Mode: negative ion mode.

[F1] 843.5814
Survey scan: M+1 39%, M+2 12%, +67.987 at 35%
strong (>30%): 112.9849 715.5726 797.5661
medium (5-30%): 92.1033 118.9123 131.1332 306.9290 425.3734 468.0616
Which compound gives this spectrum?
Composition C43H85N2NaO10P-; not identified further. Another ion of the same compound would help confirm this. Observed at 7.5 min. Collision energy 35.
Fragment ions: 112.9849 C2H2NaO4-

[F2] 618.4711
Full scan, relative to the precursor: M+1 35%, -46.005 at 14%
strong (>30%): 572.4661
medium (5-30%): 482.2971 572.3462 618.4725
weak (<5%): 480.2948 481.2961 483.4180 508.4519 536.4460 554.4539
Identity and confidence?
Composition C37H64NO6-; not identified further. Observed at 7.0 min. Collision energy 35.
Fragment ions: 483.4180 C33H55O2- | 572.4661 C36H62NO4- | 618.4725 precursor

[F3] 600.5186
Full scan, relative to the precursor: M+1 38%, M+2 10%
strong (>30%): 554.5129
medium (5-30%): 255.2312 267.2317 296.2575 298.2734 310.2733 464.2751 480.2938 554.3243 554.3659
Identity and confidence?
Composition C35H70NO6-; not identified further. Likely class: Sphingolipids. Observed at 7.1 min. Collision energy 35.
Fragment ions: 255.2312 C16H31O2- | 267.2317 C17H31O2- | 296.2575 C18H34NO2- | 298.2734 C18H36NO2- | 310.2733 C19H36NO2- | 554.5129 C34H68NO4-

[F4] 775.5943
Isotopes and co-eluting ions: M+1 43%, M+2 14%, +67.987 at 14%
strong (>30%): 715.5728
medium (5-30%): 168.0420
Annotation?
Lipid SM 36:1;O2 (C41H83N2O6P, [M+HCOO]-); chains and positions are not fixed. Observed at 7.4 min. Collision energy 35.
Fragment ions: 168.0420 C4H11NO4P- | 715.5728 C40H80N2O6P-

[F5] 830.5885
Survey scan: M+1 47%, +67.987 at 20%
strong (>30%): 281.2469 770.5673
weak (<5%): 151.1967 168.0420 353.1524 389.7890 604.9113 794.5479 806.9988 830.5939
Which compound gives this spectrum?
PC 18:1_18:1, C44H84NO8P, [M+HCOO]-; phosphatidylcholine by its class-specific fragments. Observed at 7.6 min. Collision energy 35.
Fragment ions: 281.2469 C18H33O2- | 770.5673 C43H81NO8P- | 830.5939 precursor

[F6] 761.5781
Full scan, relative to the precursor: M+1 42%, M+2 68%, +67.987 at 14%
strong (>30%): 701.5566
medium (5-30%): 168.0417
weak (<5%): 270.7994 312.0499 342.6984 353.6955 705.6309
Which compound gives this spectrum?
Level 3: SM 35:1;O2 | C40H81N2O6P | [M+HCOO]-. Sum composition; the individual chains are not resolved. Observed at 7.0 min. Collision energy 35.
Fragment ions: 168.0417 C4H11NO4P- | 701.5566 C39H78N2O6P-

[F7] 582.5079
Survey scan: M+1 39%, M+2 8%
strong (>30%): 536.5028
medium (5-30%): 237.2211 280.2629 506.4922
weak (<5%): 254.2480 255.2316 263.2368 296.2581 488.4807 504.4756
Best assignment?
Composition C35H68NO5-; not identified further. Likely class: Sphingolipids. Observed at 7.8 min. Collision energy 35.
Fragment ions: 237.2211 C16H29O- | 254.2480 C16H32NO- | 263.2368 C18H31O- | 280.2629 C18H34NO- | 506.4922 C33H64NO2- | 536.5028 C34H66NO3-

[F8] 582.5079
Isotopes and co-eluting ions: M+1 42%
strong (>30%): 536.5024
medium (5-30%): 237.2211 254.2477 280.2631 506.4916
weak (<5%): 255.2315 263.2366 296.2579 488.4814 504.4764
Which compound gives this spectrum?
Composition C35H68NO5-; not identified further. Likely class: Sphingolipids. Observed at 7.7 min. Collision energy 35.
Fragment ions: 237.2211 C16H29O- | 254.2477 C16H32NO- | 280.2631 C18H34NO- | 488.4814 C33H62NO- | 506.4916 C33H64NO2- | 536.5024 C34H66NO3-

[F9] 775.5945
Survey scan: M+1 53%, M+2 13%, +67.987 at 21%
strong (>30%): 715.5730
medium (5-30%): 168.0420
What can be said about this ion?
Lipid SM 36:1;O2 (C41H83N2O6P, [M+HCOO]-); chains and positions are not fixed. Observed at 7.5 min. Collision energy 35.
Fragment ions: 168.0420 C4H11NO4P- | 715.5730 C40H80N2O6P-

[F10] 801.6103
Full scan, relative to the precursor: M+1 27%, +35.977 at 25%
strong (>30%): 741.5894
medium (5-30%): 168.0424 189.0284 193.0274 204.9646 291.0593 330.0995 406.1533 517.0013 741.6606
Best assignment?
Lipid: SM 38:2;O2 (C43H85N2O6P, [M+HCOO]-). Observed at 7.6 min. Collision energy 35.
Fragment ions: 168.0424 C4H11NO4P- | 204.9646 C4H2N2O6P- | 741.5894 C42H82N2O6P-

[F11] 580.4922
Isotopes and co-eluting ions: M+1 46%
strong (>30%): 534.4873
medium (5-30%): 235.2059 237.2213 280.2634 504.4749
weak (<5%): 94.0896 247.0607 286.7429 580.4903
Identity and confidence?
Composition C35H66NO5-; not identified further. Likely class: Fatty Acyls. Observed at 7.0 min. Collision energy 35.
Fragment ions: 235.2059 C16H27O- | 237.2213 C16H29O- | 280.2634 C18H34NO- | 504.4749 C33H62NO2- | 534.4873 C34H64NO3- | 580.4903 precursor

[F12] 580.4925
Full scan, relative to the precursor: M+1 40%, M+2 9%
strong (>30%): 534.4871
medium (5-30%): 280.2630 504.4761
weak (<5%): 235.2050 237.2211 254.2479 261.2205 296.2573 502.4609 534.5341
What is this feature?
Composition C35H66NO5-; not identified further. Likely class: Fatty Acyls. Observed at 6.9 min. Collision energy 35.
Fragment ions: 235.2050 C16H27O- | 237.2211 C16H29O- | 254.2479 C16H32NO- | 280.2630 C18H34NO- | 504.4761 C33H62NO2- | 534.4871 C34H64NO3-

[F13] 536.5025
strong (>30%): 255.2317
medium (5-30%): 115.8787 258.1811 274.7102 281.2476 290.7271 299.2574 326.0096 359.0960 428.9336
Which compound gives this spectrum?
Lipid Cer 34:1;O2 (C34H67NO3, [M-H]-); chains and positions are not fixed. Another ion of the same compound would help confirm this. Observed at 7.8 min. Collision energy 35.
Fragment ions: 255.2317 C16H31O2- | 281.2476 C18H33O2- | 299.2574 C18H35O3-

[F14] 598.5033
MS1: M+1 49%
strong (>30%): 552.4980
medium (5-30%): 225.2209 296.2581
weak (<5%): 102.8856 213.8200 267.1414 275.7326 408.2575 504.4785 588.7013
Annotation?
Composition C35H68NO6-; not identified further. Likely class: Sphingolipids. Observed at 7.4 min. Collision energy 35.
Fragment ions: 225.2209 C15H29O- | 296.2581 C18H34NO2- | 504.4785 C33H62NO2- | 552.4980 C34H66NO4-

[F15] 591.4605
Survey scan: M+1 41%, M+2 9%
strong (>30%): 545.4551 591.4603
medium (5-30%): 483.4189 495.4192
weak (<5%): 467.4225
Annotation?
Composition C36H63O6-; not identified further. Likely class: Prenol lipids. Observed at 7.2 min. Collision energy 35.
Fragment ions: 467.4225 C33H55O- | 483.4189 C33H55O2- | 495.4192 C34H55O2- | 545.4551 C35H61O4- | 591.4603 precursor

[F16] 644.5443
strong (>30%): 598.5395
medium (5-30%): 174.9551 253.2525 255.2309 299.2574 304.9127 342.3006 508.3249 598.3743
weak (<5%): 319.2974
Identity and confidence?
Composition C37H74NO7-; not identified further. Likely class: Sphingolipids. Observed at 7.7 min. Collision energy 35.
Fragment ions: 253.2525 C17H33O- | 255.2309 C16H31O2- | 299.2574 C18H35O3- | 319.2974 C22H39O- | 342.3006 C20H40NO3- | 598.5395 C36H72NO5-

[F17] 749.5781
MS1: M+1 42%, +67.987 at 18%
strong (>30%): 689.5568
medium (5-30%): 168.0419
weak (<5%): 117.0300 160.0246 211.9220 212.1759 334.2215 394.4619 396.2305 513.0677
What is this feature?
Lipid: SM 34:0;O2 (C39H81N2O6P, [M+HCOO]-). Only the total of carbons and double bonds is known. Observed at 6.9 min. Collision energy 35.
Fragment ions: 168.0419 C4H11NO4P- | 689.5568 C38H78N2O6P-

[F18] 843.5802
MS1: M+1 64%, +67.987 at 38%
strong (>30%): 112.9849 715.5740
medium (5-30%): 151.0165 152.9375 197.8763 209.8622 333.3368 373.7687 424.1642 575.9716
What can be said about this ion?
Composition C43H85N2NaO10P-; not identified further. Another ion of the same compound would help confirm this. Observed at 7.4 min. Collision energy 35.
Fragment ions: 112.9849 C2H2NaO4-

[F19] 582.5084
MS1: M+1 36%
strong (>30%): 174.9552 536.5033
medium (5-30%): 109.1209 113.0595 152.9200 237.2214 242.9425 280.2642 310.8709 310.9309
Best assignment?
Composition C35H68NO5-; not identified further. Likely class: Sphingolipids. Observed at 7.6 min. Collision energy 35.
Fragment ions: 113.0595 C6H9O2- | 237.2214 C16H29O- | 280.2642 C18H34NO- | 536.5033 C34H66NO3-

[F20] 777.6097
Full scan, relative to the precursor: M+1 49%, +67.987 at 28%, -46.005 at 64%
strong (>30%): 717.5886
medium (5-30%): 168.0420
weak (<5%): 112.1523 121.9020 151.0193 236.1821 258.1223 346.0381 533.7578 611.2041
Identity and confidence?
sphingomyelin; SM 36:0;O2; C41H85N2O6P; [M+HCOO]-. Observed at 7.8 min. Collision energy 35.
Fragment ions: 168.0420 C4H11NO4P- | 717.5886 C40H82N2O6P-

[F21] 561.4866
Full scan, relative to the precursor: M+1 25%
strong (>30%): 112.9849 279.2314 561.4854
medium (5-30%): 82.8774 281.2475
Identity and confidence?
Composition C36H65O4-; not identified further. Likely class: Fatty Acyls. Observed at 7.0 min. Collision energy 35.
Fragment ions: 279.2314 C18H31O2- | 281.2475 C18H33O2- | 561.4854 precursor

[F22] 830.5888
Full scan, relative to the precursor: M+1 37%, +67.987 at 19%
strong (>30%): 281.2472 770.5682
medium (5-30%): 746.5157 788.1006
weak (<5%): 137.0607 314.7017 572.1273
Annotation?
[M+HCOO]- of PC 18:1_18:1, C44H84NO8P (rule-based lipid annotation). Chain lengths come from the fragments; sn-positions and double-bond positions are open. Observed at 7.6 min. Collision energy 35.
Fragment ions: 281.2472 C18H33O2- | 746.5157 C43H73NO7P- | 770.5682 C43H81NO8P-

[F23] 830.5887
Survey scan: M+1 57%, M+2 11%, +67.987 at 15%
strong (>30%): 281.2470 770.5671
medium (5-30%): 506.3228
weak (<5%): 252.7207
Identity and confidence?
Head-group and chain ions give phosphatidylcholine: PC 18:1_18:1, C44H84NO8P, [M+HCOO]-. Observed at 7.4 min. Collision energy 35.
Fragment ions: 281.2470 C18H33O2- | 506.3228 C25H49NO7P- | 770.5671 C43H81NO8P-

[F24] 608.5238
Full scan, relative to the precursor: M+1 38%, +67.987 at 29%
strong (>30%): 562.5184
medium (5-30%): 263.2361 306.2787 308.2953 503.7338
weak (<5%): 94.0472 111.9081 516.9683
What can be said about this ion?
Composition C37H70NO5-; not identified further. Observed at 7.8 min. Collision energy 35.
Fragment ions: 263.2361 C18H31O- | 306.2787 C20H36NO- | 308.2953 C20H38NO- | 562.5184 C36H68NO3-

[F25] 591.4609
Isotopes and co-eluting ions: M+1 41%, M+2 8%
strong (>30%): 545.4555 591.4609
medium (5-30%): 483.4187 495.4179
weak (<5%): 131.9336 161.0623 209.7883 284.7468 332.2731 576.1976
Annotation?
Composition C36H63O6-; not identified further. Likely class: Prenol lipids. Observed at 7.3 min. Collision energy 35.
Fragment ions: 483.4187 C33H55O2- | 495.4179 C34H55O2- | 545.4555 C35H61O4- | 591.4609 precursor

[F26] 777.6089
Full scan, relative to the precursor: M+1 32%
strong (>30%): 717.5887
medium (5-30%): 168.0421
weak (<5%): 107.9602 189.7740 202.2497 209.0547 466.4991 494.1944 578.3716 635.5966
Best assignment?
Fragments are those of a sphingomyelin. Mass fits SM 36:0;O2, C41H85N2O6P, as [M+HCOO]-. Observed at 7.7 min. Collision energy 35.
Fragment ions: 168.0421 C4H11NO4P- | 209.0547 C9H9N2O4- | 466.4991 C31H64NO- | 717.5887 C40H82N2O6P-

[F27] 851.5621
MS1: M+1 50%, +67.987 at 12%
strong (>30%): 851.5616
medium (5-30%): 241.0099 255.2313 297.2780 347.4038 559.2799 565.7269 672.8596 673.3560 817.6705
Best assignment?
[M-H]- of PI 16:0_19:0, C44H85O13P (rule-based lipid annotation). Observed at 7.1 min. Collision energy 35.
Fragment ions: 241.0099 C6H10O8P- | 255.2313 C16H31O2- | 297.2780 C19H37O2- | 851.5616 precursor

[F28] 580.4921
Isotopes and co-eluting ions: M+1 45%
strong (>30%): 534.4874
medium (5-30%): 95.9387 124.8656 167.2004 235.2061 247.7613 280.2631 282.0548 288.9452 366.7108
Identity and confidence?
Composition C35H66NO5-; not identified further. Observed at 7.0 min. Collision energy 35.
Fragment ions: 235.2061 C16H27O- | 280.2631 C18H34NO- | 534.4874 C34H64NO3-

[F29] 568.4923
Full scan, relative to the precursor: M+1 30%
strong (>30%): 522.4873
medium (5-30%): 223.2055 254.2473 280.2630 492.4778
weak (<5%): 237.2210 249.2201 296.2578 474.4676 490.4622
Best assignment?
Composition C34H66NO5-; not identified further. Likely class: Sphingolipids. Observed at 7.3 min. Collision energy 35.
Fragment ions: 223.2055 C15H27O- | 249.2201 C17H29O- | 254.2473 C16H32NO- | 280.2630 C18H34NO- | 296.2578 C18H34NO2- | 492.4778 C32H62NO2- | 522.4873 C33H64NO3-

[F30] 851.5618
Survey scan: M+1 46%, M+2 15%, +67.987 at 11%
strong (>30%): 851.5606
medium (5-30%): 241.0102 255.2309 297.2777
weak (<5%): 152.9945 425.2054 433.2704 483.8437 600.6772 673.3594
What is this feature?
[M-H]- of PI 16:0_19:0, C44H85O13P (rule-based lipid annotation). Branching and the place of the chain on the backbone are not determined. Observed at 7.0 min. Collision energy 35.
Fragment ions: 152.9945 C3H6O5P- | 241.0102 C6H10O8P- | 255.2309 C16H31O2- | 297.2777 C19H37O2- | 851.5606 precursor

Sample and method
Organism or sample type: Homo sapiens
Instrument: Obitrap ID-X Tribrid
Sample: decomposition stage: Skeletonised; time: 834 days post-mortem; method: HILIC, negative ESI, metabolomics; clinical group: deceased body donor; material: tibial bone
Project: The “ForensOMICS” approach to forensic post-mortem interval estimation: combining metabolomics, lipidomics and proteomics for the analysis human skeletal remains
